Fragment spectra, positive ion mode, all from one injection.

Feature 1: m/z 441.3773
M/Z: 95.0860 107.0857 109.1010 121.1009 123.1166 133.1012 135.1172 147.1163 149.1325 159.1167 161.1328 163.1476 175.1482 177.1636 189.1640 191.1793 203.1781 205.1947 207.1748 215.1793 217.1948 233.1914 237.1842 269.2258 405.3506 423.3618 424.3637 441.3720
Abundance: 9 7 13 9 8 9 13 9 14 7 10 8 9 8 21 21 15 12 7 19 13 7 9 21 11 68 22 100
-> Ion formula C30H49O2+; adduct and structure open. Confidence 1.00. Eluted at 12.3 min.
Peak assignments: 441.3720 = precursor; 423.3618 = C30H47O+; 405.3506 = C30H45+; 269.2258 = C20H29+; 237.1842 = C15H25O2+; 217.1948 = C16H25+; 215.1793 = C16H23+; 207.1748 = C14H23O+; 205.1947 = C15H25+; 191.1793 = C14H23+; 189.1640 = C14H21+; 177.1636 = C13H21+; 175.1482 = C13H19+; 161.1328 = C12H17+; 159.1167 = C12H15+; 133.1012 = C10H13+; 109.1010 = C8H13+; 107.0857 = C8H11+; 95.0860 = C7H11+

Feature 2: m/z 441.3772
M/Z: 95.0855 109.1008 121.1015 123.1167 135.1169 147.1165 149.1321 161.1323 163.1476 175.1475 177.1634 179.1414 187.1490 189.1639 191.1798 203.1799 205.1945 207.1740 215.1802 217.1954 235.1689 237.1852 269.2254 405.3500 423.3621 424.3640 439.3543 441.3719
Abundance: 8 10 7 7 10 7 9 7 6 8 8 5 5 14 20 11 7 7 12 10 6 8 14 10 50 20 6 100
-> Ion formula C30H49O2+; adduct and structure open. Confidence 1.00. Eluted at 12.3 min.
Peak assignments: 441.3719 = precursor; 423.3621 = C30H47O+; 405.3500 = C30H45+; 269.2254 = C20H29+; 237.1852 = C15H25O2+; 235.1689 = C15H23O2+; 217.1954 = C16H25+; 215.1802 = C16H23+; 207.1740 = C14H23O+; 205.1945 = C15H25+; 191.1798 = C14H23+; 189.1639 = C14H21+; 187.1490 = C14H19+; 177.1634 = C13H21+; 175.1475 = C13H19+; 161.1323 = C12H17+; 109.1008 = C8H13+; 95.0855 = C7H11+

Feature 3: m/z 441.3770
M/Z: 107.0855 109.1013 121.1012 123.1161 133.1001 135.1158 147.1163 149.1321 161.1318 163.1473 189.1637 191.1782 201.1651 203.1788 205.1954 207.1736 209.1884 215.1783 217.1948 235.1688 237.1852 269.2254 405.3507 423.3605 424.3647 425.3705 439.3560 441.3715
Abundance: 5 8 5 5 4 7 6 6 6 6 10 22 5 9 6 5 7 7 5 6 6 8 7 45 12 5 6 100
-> Ion formula C30H49O2+; adduct and structure open. Confidence 1.00. Eluted at 12.3 min.
Peak assignments: 441.3715 = precursor; 423.3605 = C30H47O+; 405.3507 = C30H45+; 269.2254 = C20H29+; 237.1852 = C15H25O2+; 235.1688 = C15H23O2+; 217.1948 = C16H25+; 215.1783 = C16H23+; 207.1736 = C14H23O+; 205.1954 = C15H25+; 189.1637 = C14H21+; 161.1318 = C12H17+; 109.1013 = C8H13+; 107.0855 = C8H11+

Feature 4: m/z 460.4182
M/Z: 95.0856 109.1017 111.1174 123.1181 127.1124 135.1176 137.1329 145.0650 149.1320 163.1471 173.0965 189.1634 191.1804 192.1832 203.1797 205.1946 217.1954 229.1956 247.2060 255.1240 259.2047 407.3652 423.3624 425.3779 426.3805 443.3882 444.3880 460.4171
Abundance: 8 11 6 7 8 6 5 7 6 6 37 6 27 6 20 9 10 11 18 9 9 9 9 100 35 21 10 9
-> Ion C30H54NO2+, likely [M+NH4]+ of C30H50O2; structure open. Confidence 0.95. Eluted at 12.5 min.
Peak assignments: 460.4171 = precursor; 443.3882 = C30H51O2+; 425.3779 = C30H49O+; 407.3652 = C30H47+; 259.2047 = C18H27O+; 247.2060 = C17H27O+; 229.1956 = C17H25+; 217.1954 = C16H25+; 205.1946 = C15H25+; 189.1634 = C14H21+; 173.0965 = C12H13O+; 145.0650 = C10H9O+; 137.1329 = C10H17+; 127.1124 = C8H15O+; 111.1174 = C8H15+; 109.1017 = C8H13+; 95.0856 = C7H11+

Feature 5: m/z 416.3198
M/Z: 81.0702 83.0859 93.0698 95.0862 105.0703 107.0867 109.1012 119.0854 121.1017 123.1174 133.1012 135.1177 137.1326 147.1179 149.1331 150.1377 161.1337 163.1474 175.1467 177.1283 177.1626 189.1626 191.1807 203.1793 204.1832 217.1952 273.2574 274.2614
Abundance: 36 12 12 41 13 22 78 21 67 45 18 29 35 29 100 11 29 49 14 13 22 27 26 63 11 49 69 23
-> Ion formula C26H42NO3+; adduct and structure open. Likely class: Prenol lipids. Confidence 0.99. Eluted at 12.5 min.
Peak assignments: 273.2574 = C20H33+; 217.1952 = C16H25+; 177.1283 = C12H17O+; 137.1326 = C10H17+; 133.1012 = C10H13+; 119.0854 = C9H11+; 109.1012 = C8H13+; 105.0703 = C8H9+; 95.0862 = C7H11+; 93.0698 = C7H9+; 83.0859 = C6H11+; 81.0702 = C6H9+

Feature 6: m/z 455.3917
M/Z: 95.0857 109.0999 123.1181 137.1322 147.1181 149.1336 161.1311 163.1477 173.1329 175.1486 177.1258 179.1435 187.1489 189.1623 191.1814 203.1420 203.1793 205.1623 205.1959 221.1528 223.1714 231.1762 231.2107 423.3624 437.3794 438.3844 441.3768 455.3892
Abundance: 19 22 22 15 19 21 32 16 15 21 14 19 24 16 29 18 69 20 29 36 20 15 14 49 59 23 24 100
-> Ion formula C31H51O2+; adduct and structure open. Confidence 0.99. Eluted at 12.5 min.
Peak assignments: 455.3892 = precursor; 437.3794 = C31H49O+; 423.3624 = C30H47O+; 231.2107 = C17H27+; 221.1528 = C14H21O2+; 205.1959 = C15H25+; 203.1420 = C14H19O+; 187.1489 = C14H19+; 179.1435 = C12H19O+; 175.1486 = C13H19+; 173.1329 = C13H17+; 137.1322 = C10H17+; 95.0857 = C7H11+

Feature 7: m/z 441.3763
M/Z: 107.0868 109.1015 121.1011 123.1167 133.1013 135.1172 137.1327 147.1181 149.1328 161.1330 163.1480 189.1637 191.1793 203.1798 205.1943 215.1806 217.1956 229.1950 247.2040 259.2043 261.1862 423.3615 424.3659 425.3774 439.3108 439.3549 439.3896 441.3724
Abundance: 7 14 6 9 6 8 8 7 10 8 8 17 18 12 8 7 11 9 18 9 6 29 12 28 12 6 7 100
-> Ion formula C30H49O2+; adduct and structure open. Confidence 1.00. Eluted at 12.6 min.
Peak assignments: 441.3724 = precursor; 423.3615 = C30H47O+; 259.2043 = C18H27O+; 229.1950 = C17H25+; 217.1956 = C16H25+; 205.1943 = C15H25+; 191.1793 = C14H23+; 189.1637 = C14H21+; 161.1330 = C12H17+; 137.1327 = C10H17+; 133.1013 = C10H13+; 109.1015 = C8H13+

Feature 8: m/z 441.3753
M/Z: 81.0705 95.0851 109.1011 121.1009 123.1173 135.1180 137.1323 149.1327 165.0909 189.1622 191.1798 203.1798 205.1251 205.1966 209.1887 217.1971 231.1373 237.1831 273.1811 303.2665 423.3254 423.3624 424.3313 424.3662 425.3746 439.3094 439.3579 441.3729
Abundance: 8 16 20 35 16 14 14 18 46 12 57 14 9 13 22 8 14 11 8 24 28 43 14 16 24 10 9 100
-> Ion formula C30H49O2+; adduct and structure open. Confidence 1.00. Eluted at 12.7 min.
Peak assignments: 441.3729 = precursor; 423.3624 = C30H47O+; 231.1373 = C15H19O2+; 191.1798 = C14H23+; 165.0909 = C10H13O2+; 137.1323 = C10H17+; 109.1011 = C8H13+; 95.0851 = C7H11+; 81.0705 = C6H9+

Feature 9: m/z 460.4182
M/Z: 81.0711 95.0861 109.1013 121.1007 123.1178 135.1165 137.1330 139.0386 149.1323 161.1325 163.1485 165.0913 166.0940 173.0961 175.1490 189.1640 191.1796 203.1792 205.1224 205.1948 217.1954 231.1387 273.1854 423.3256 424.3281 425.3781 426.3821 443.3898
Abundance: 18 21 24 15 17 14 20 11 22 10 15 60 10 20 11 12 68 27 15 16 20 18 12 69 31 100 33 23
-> Ion C30H54NO2+, likely [M+NH4]+ of C30H50O2; structure open. Confidence 0.93. Eluted at 12.7 min.
Peak assignments: 443.3898 = C30H51O2+; 425.3781 = C30H49O+; 231.1387 = C15H19O2+; 217.1954 = C16H25+; 205.1948 = C15H25+; 205.1224 = C13H17O2+; 191.1796 = C14H23+; 189.1640 = C14H21+; 175.1490 = C13H19+; 173.0961 = C12H13O+; 165.0913 = C10H13O2+; 161.1325 = C12H17+; 137.1330 = C10H17+; 109.1013 = C8H13+; 95.0861 = C7H11+

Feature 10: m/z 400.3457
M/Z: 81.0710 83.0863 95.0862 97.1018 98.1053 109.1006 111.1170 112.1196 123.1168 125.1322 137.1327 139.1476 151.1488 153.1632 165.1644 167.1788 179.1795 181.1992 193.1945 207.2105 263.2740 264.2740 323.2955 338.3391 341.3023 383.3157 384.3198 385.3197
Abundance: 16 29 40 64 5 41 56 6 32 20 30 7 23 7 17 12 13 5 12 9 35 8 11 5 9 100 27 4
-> Ion formula C23H46NO4+; adduct and structure open. Confidence 1.00. Eluted at 12.8 min.
Peak assignments: 383.3157 = C23H43O4+; 323.2955 = C21H39O2+; 263.2740 = C19H35+; 207.2105 = C15H27+; 193.1945 = C14H25+; 179.1795 = C13H23+; 167.1788 = C12H23+; 165.1644 = C12H21+; 153.1632 = C11H21+; 151.1488 = C11H19+; 139.1476 = C10H19+; 137.1327 = C10H17+; 125.1322 = C9H17+; 111.1170 = C8H15+; 109.1006 = C8H13+; 97.1018 = C7H13+; 95.0862 = C7H11+; 83.0863 = C6H11+

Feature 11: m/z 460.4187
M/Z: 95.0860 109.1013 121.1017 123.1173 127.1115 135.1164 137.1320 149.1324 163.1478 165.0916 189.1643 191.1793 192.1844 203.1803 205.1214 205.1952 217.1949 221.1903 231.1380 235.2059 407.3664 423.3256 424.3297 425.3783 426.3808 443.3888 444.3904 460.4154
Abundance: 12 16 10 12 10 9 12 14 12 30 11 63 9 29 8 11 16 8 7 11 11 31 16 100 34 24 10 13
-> Ion C30H54NO2+, likely [M+NH4]+ of C30H50O2; structure open. Confidence 0.96. Eluted at 12.8 min.
Peak assignments: 460.4154 = precursor; 443.3888 = C30H51O2+; 425.3783 = C30H49O+; 407.3664 = C30H47+; 235.2059 = C16H27O+; 231.1380 = C15H19O2+; 221.1903 = C15H25O+; 217.1949 = C16H25+; 205.1952 = C15H25+; 205.1214 = C13H17O2+; 191.1793 = C14H23+; 189.1643 = C14H21+; 165.0916 = C10H13O2+; 137.1320 = C10H17+; 127.1115 = C8H15O+; 109.1013 = C8H13+; 95.0860 = C7H11+

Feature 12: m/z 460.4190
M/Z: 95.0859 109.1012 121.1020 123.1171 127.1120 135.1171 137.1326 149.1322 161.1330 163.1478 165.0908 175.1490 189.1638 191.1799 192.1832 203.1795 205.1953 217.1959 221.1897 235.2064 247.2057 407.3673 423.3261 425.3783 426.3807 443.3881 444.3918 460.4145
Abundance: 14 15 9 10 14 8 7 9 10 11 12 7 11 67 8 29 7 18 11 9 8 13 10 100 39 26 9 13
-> Ion C30H54NO2+, likely [M+NH4]+ of C30H50O2; structure open. Confidence 0.97. Eluted at 12.8 min.
Peak assignments: 460.4145 = precursor; 443.3881 = C30H51O2+; 425.3783 = C30H49O+; 407.3673 = C30H47+; 247.2057 = C17H27O+; 235.2064 = C16H27O+; 221.1897 = C15H25O+; 217.1959 = C16H25+; 205.1953 = C15H25+; 191.1799 = C14H23+; 189.1638 = C14H21+; 175.1490 = C13H19+; 165.0908 = C10H13O2+; 161.1330 = C12H17+; 137.1326 = C10H17+; 127.1120 = C8H15O+; 109.1012 = C8H13+; 95.0859 = C7H11+

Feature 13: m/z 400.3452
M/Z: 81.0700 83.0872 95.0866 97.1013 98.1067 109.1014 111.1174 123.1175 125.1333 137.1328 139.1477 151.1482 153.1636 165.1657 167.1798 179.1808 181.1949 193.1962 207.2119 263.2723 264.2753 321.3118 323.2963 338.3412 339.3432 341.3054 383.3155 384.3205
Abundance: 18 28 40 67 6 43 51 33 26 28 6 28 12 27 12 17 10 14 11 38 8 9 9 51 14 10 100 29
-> Ion formula C23H46NO4+; adduct and structure open. Confidence 1.00. Eluted at 12.8 min.
Peak assignments: 383.3155 = C23H43O4+; 341.3054 = C21H41O3+; 338.3412 = C22H44NO+; 263.2723 = C19H35+; 181.1949 = C13H25+; 167.1798 = C12H23+; 153.1636 = C11H21+; 151.1482 = C11H19+; 139.1477 = C10H19+; 137.1328 = C10H17+; 125.1333 = C9H17+; 111.1174 = C8H15+; 109.1014 = C8H13+; 97.1013 = C7H13+; 81.0700 = C6H9+

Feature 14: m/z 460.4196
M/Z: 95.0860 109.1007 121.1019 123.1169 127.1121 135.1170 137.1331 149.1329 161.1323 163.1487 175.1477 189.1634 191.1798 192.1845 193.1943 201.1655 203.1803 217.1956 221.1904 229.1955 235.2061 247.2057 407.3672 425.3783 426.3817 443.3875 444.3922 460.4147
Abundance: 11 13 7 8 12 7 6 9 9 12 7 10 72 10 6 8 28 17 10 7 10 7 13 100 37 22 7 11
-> Ion C30H54NO2+, likely [M+NH4]+ of C30H50O2; structure open. Confidence 0.98. Eluted at 12.8 min.
Peak assignments: 460.4147 = precursor; 443.3875 = C30H51O2+; 425.3783 = C30H49O+; 407.3672 = C30H47+; 247.2057 = C17H27O+; 235.2061 = C16H27O+; 229.1955 = C17H25+; 221.1904 = C15H25O+; 217.1956 = C16H25+; 193.1943 = C14H25+; 191.1798 = C14H23+; 189.1634 = C14H21+; 175.1477 = C13H19+; 161.1323 = C12H17+; 137.1331 = C10H17+; 127.1121 = C8H15O+; 109.1007 = C8H13+; 95.0860 = C7H11+

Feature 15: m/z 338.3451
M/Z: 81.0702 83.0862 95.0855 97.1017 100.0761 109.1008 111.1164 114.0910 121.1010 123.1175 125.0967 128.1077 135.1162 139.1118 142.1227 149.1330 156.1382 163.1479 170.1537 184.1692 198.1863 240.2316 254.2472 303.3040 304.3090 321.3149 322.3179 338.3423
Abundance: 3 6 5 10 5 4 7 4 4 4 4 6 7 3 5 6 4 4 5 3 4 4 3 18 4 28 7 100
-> Ion formula C22H44NO+; adduct and structure open. Confidence 1.00. Eluted at 12.8 min.
Peak assignments: 338.3423 = precursor; 321.3149 = C22H41O+; 303.3040 = C22H39+; 254.2472 = C16H32NO+; 240.2316 = C15H30NO+; 184.1692 = C11H22NO+; 170.1537 = C10H20NO+; 156.1382 = C9H18NO+; 142.1227 = C8H16NO+; 139.1118 = C9H15O+; 128.1077 = C7H14NO+; 125.0967 = C8H13O+; 114.0910 = C6H12NO+; 111.1164 = C8H15+; 109.1008 = C8H13+; 100.0761 = C5H10NO+; 97.1017 = C7H13+; 95.0855 = C7H11+; 83.0862 = C6H11+; 81.0702 = C6H9+

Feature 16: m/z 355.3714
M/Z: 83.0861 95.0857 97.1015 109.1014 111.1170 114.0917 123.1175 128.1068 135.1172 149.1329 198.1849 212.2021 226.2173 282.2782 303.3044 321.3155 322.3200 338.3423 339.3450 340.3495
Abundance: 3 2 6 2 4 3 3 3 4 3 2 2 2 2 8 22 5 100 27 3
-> Best ion formula, uncertain: C22H47N2O+. Confidence 0.81. Eluted at 12.9 min.
Peak assignments: 338.3423 = C22H44NO+; 97.1015 = C7H13+

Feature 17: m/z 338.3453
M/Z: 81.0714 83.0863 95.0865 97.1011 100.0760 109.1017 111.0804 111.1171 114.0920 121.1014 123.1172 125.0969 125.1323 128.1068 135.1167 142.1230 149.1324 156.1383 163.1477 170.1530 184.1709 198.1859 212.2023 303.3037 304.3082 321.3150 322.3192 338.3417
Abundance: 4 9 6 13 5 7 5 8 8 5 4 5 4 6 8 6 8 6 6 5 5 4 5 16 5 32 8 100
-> Ion C22H44NO+, likely [M+H]+ of C22H43NO; structure open. Confidence 0.98. Eluted at 12.9 min.
Peak assignments: 338.3417 = precursor; 321.3150 = C22H41O+; 303.3037 = C22H39+; 198.1859 = C12H24NO+; 170.1530 = C10H20NO+; 156.1383 = C9H18NO+; 142.1230 = C8H16NO+; 128.1068 = C7H14NO+; 125.1323 = C9H17+; 125.0969 = C8H13O+; 114.0920 = C6H12NO+; 111.1171 = C8H15+; 111.0804 = C7H11O+; 109.1017 = C8H13+; 100.0760 = C5H10NO+; 97.1011 = C7H13+; 95.0865 = C7H11+; 83.0863 = C6H11+

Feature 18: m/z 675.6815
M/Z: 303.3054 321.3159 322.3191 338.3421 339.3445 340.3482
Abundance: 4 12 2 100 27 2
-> Ion formula C44H87N2O2+; adduct and structure open. Likely class: Fatty Acyls. Confidence 0.99. Eluted at 12.9 min.
Peak assignments: 338.3421 = C22H44NO+; 321.3159 = C22H41O+

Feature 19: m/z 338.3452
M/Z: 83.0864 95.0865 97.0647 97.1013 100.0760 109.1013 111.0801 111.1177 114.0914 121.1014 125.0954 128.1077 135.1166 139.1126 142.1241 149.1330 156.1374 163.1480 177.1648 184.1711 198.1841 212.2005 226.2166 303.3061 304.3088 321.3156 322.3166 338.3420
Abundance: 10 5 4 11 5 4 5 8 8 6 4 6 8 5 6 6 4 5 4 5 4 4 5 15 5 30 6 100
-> Ion C22H44NO+, likely [M+H]+ of C22H43NO; structure open. Confidence 0.98. Eluted at 12.9 min.
Peak assignments: 338.3420 = precursor; 321.3156 = C22H41O+; 226.2166 = C14H28NO+; 212.2005 = C13H26NO+; 156.1374 = C9H18NO+; 139.1126 = C9H15O+; 128.1077 = C7H14NO+; 125.0954 = C8H13O+; 114.0914 = C6H12NO+; 111.1177 = C8H15+; 111.0801 = C7H11O+; 109.1013 = C8H13+; 100.0760 = C5H10NO+; 97.1013 = C7H13+; 97.0647 = C6H9O+; 95.0865 = C7H11+; 83.0864 = C6H11+

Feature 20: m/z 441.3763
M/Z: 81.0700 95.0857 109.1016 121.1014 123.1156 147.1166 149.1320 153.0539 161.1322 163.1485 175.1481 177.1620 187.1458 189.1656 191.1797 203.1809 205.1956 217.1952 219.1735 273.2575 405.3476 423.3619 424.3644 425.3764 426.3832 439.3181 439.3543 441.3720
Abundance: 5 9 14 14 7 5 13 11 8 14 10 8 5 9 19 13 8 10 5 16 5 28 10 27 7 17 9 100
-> Ion formula C30H49O2+; adduct and structure open. Confidence 0.99. Eluted at 13.0 min.
Peak assignments: 441.3720 = precursor; 423.3619 = C30H47O+; 273.2575 = C20H33+; 219.1735 = C15H23O+; 217.1952 = C16H25+; 205.1956 = C15H25+; 191.1797 = C14H23+; 175.1481 = C13H19+; 161.1322 = C12H17+; 109.1016 = C8H13+; 95.0857 = C7H11+; 81.0700 = C6H9+

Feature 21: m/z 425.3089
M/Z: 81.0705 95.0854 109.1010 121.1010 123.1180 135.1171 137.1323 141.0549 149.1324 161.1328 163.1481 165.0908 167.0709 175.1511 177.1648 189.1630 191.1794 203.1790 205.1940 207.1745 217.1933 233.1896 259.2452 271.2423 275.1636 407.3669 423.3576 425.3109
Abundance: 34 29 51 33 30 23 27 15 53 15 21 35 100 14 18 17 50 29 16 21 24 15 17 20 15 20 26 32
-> Ion formula C28H41O3+; adduct and structure open. Confidence 1.00. Eluted at 13.0 min.
Possible structures for C28H40O3 [M+H]+ (probability): COC1=CC(=O)C(C)=C(CC=C(C)CCC=C(C)CCC=C(C)CCC=C(C)C)C1=O 26%; none of these 74%
Peak assignments: 275.1636 = C17H23O3+; 271.2423 = C20H31+; 233.1896 = C16H25O+; 207.1745 = C14H23O+; 191.1794 = C14H23+; 189.1630 = C14H21+; 167.0709 = C9H11O3+; 165.0908 = C10H13O2+; 161.1328 = C12H17+; 141.0549 = C7H9O3+; 137.1323 = C10H17+; 109.1010 = C8H13+; 95.0854 = C7H11+; 81.0705 = C6H9+

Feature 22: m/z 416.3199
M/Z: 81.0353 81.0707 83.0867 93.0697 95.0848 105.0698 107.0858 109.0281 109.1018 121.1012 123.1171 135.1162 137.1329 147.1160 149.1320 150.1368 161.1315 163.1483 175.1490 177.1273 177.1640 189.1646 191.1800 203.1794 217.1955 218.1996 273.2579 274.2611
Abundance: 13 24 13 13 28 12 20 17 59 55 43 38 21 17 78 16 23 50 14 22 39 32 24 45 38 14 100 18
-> Ion formula C26H42NO3+; adduct and structure open. Likely class: Prenol lipids. Confidence 0.99. Eluted at 13.0 min.
Peak assignments: 273.2579 = C20H33+; 217.1955 = C16H25+; 191.1800 = C14H23+; 189.1646 = C14H21+; 177.1640 = C13H21+; 177.1273 = C12H17O+; 175.1490 = C13H19+; 161.1315 = C12H17+; 137.1329 = C10H17+; 109.1018 = C8H13+; 109.0281 = C6H5O2+; 107.0858 = C8H11+; 105.0698 = C8H9+; 95.0848 = C7H11+; 93.0697 = C7H9+; 81.0707 = C6H9+

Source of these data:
Organism or sample type: Euphorbia hyssopifolia
Instrument: Maxis II q-TOF
Preparation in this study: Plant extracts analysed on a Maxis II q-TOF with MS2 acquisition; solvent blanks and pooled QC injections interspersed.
Material: stem
Project: Various plant parts
Tags: Euphorbia, LC-MS
Repository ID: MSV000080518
